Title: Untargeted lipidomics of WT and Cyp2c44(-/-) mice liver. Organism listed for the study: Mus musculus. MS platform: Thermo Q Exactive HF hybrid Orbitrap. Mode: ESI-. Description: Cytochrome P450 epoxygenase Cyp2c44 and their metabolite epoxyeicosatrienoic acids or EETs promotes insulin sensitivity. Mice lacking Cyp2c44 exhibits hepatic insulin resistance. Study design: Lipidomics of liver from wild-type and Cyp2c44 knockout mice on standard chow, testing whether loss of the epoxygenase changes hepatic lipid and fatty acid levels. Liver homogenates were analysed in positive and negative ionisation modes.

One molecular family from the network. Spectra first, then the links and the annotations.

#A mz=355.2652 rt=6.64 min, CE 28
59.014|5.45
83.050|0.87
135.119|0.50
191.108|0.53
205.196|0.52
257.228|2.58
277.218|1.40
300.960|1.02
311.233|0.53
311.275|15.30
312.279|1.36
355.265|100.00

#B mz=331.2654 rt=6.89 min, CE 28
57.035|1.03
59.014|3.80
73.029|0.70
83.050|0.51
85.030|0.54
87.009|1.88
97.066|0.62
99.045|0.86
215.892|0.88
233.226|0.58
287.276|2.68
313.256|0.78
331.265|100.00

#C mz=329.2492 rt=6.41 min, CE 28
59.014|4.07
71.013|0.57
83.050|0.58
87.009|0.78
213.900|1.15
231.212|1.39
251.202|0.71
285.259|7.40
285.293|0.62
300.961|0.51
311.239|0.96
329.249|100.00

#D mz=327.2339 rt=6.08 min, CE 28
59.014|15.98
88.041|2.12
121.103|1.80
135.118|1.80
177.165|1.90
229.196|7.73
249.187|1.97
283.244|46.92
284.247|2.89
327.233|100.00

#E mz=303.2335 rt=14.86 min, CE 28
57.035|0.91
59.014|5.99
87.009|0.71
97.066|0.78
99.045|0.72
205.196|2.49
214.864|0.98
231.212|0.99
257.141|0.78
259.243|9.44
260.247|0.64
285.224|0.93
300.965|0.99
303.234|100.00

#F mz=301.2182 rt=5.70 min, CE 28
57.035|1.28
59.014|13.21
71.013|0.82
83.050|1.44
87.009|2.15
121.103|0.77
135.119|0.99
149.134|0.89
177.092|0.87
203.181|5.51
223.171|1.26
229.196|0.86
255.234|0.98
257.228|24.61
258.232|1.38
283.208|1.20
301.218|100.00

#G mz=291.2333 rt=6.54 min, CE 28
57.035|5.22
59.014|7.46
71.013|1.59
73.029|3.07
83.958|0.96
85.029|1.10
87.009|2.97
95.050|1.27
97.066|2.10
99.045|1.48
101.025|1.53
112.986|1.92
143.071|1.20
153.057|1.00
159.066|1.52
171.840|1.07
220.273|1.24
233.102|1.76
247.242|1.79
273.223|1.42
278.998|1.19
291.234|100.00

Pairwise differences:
F to E: +2.015, +H2
E to C: +26.016, +C2H2
F to D: +26.016, +C2H2
F to A: +54.047, +C4H6
F to B: +30.047, +C2H6
G to B: +40.032, +C3H4

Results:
E: Likely formula C20H32O2 ([M-H]-, ion C20H31O2-). Class: Fatty Acyls. Confidence 0.94.
F: Level 3: C20H30O2 | [M-H]- | FA 20:5 or isomer. Compound class: fatty acid.
C: Fragment formulas: 311.239 C22H31O-, 285.259 C21H33-, 251.202 C16H27O2-, 231.212 C17H27-, 83.050 C5H7O-, 59.014 C2H3O2-. Composition C22H33O2-; not identified further. Class: Fatty Acyls. Confidence 1.00.
D: C22H32O2, seen as [M-H]-: FA 22:6. The chain is known only by its carbons and double bonds.
A: Composition C24H35O2-; not identified further. Class: Fatty Acyls.
B: Composition C22H35O2-; not identified further. Class: Fatty Acyls. Confidence 0.97.
G: Composition C19H31O2-; not identified further.
